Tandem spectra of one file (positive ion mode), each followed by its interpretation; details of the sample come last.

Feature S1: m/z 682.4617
100.1120 535 C6H14N+
126.0549 40
168.1017 70
200.1644 204 C11H22NO2+
210.1487 999 C12H20NO2+
211.1521 32
228.1592 461 C12H22NO3+
328.2114 82 C17H30NO5+
555.3629 30
Putatively Enniatin A (C36H63N3O9, [M+H]+): CCC(C)C1C(=O)OC(C(C)C)C(=O)N(C)C(C(C)CC)C(=O)OC(C(C)C)C(=O)N(C)C(C(C)CC)C(=O)OC(C(C)C)C(=O)N1C A positional isomer or stereoisomer could give the same spectrum. Class: Peptidomimetics. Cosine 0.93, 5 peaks. tR 7.9 min.

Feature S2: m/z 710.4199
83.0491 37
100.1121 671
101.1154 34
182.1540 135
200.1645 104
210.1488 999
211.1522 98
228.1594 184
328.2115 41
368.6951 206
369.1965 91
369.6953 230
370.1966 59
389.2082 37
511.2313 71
Not annotated. tR 8.0 min.

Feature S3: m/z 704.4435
100.1121 37 C6H14N+
182.1538 15 C11H20NO+
210.1488 60 C12H20NO2+
232.1307 58 C12H19NNaO2+
250.1412 23 C12H21NNaO3+
350.1934 268
351.1958 15
368.2040 21
477.2932 31 C24H42N2NaO6+
577.3450 78 C29H50N2NaO8+ loss of C7H13NO
704.4443 999 C36H63N3NaO9+ precursor
[M+Na]+, C36H63N3O9, CCC(C)C1C(=O)OC(C(C)C)C(=O)N(C)C(C(C)CC)C(=O)OC(C(C)C)C(=O)N(C)C(C(C)CC)C(=O)OC(C(C)C)C(=O)N1C, Enniatin A [level 2] Stereochemistry is not determined. Class: Organic acids and derivatives / Peptidomimetics. tR 7.9 min.

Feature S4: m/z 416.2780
119.0855 65 C9H11+
156.1019 293 C8H14NO2+
161.1324 119 C12H17+
163.1480 72 C12H19+
168.1019 273 C9H14NO2+
182.0811 67 C9H12NO3+
182.1175 84 C10H16NO2+
200.0917 999 C9H14NO4+
201.0951 51
213.1639 56 C16H21+
225.1637 57 C17H21+ loss of C8H17NO4
302.2113 68 C19H28NO2+ loss of C6H10O2
326.2113 112 C21H28NO2+ loss of C4H10O2
344.2218 89 C21H30NO3+ loss of C4H8O
380.2581 125 C25H34NO2+ loss of 2 H2O
398.2686 674 C25H36NO3+ loss of H2O
399.2720 116
416.2798 59 C25H38NO4+ precursor
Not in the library, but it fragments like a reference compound (CCC(C)c1c(O)c(C(=O)C2C3C(C)CC(C)CC3C=CC2C2(C)OC2C)c(O)n1C) offset by -14.0157 = -CH2. That gives C25H37NO4 ([M+H]+). Most simply one CH2 fewer (demethylated form or lower homolog), position undetermined. tR 7.9 min.

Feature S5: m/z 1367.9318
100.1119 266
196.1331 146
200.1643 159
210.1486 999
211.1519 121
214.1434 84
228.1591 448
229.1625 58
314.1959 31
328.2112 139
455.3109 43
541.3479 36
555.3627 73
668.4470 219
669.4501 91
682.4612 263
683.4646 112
No confident match or formula. tR 8.1 min.

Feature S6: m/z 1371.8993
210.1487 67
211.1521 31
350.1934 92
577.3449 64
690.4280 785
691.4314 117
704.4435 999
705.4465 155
Unassigned. tR 8.2 min.

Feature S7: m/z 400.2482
81.0699 164 C6H9+
84.0444 146 C4H6NO+
95.0855 159 C7H11+
105.0699 233 C8H9+
107.0855 213 C8H11+
109.1012 121 C8H13+
119.0856 120 C9H11+
145.1012 344 C11H13+
156.1020 134 C8H14NO2+
159.1170 148 C12H15+
178.0862 157 C10H12NO2+
188.0555 131
196.0969 379 C10H14NO3+
200.0918 298 C9H14NO4+
201.1639 999 C15H21+ loss of C9H13NO4
382.2363 177 C24H32NO3+ loss of H2O
382.2752 149
400.2477 320 C24H34NO4+ precursor
Likely formula C24H33NO4 ([M+H]+, ion C24H34NO4+). tR 8.2 min.
Structure candidates for C24H33NO4 [M+H]+, most likely first: CC=CC=CC1C=CC2CC(C)CCC2C1(C)C(=O)C1C(=O)NC(C(C)O)C1=O 0.17 | CC=CC=CC1C=CC2CC(C)CCC2C1(C)C(=O)C1=C(O)C(CO)N(C)C1=O (in silico) 0.07 | not listed 0.76

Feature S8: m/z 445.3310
57.0702 183 C4H9+
69.0700 999 C5H9+
81.0699 73 C6H9+
83.0855 281 C6H11+
95.0855 75 C7H11+
107.0856 55 C8H11+
125.1325 163 C9H17+
133.1012 64 C10H13+
161.0961 48 C11H13O+
189.0910 150 C12H13O2+
239.1794 51 C18H23+
267.1747 65
283.1696 76
285.1851 209 C19H25O2+ loss of C9H20O2
353.2840 57 C25H37O+ loss of C3H8O3
409.3104 241 C28H41O2+ loss of 2 H2O
427.3222 88 C28H43O3+ loss of H2O
445.3320 214 C28H45O4+ precursor
Composition C28H45O4+; not identified further. tR 8.1 min.

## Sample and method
Organism or sample type: Alternaria
Acquired on: Q Exactive
Study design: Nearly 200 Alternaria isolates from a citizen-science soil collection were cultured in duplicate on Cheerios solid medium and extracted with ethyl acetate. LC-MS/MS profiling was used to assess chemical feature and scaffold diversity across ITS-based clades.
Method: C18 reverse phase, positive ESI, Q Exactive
Material: fungal culture extract
Extract: ethyl acetate
Time: 3 weeks
Dataset: Chemical and Genetic Fungal Diversity
